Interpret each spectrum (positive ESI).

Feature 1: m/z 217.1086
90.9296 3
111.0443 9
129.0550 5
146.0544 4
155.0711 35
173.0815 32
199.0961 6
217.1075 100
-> Formula C10H16O5 ([M+H]+), rings plus double bonds: 3. No structure assigned. RT = 0.7 min.
Peak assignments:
- 111.0443 C6H7O2+
- 129.0550 C6H9O3+ (C4H8O2 lost)
- 155.0711 C8H11O3+ (C2H6O2 lost)
- 173.0815 C8H13O4+ (C2H4O lost)
- 217.1075 C10H17O5+ (precursor)

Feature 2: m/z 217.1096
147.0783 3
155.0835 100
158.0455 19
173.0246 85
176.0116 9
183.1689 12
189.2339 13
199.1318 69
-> No confident match or formula. RT = 1.2 min

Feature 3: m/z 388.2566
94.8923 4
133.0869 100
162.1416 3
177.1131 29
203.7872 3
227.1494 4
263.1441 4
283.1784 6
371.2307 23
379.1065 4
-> Octaethylene glycol, OCCOCCOCCOCCOCCOCCOCCOCCO; C16H34O9, [M+NH4]+. No standard was run. Likely class: Organooxygen compounds. RT = 2.3 min.
Chance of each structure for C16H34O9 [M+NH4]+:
- Octaethylene glycol, OCCOCCOCCOCCOCCOCCOCCOCCO 90%
- something else 10%
Peak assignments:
- 133.0869 C6H13O3+
- 177.1131 C8H17O4+
- 371.2307 C16H35O9+ (NH3 lost)

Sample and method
Organism or sample type: Homo sapiens
MS platform: LTQ Orbitrap Velos
Study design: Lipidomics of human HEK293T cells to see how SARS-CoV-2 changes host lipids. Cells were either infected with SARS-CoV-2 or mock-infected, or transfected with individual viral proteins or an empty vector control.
This injection: treatment: viral protein NSP4 plasmid; strain: HEK293T; time: 48 h; material: cells
Dataset: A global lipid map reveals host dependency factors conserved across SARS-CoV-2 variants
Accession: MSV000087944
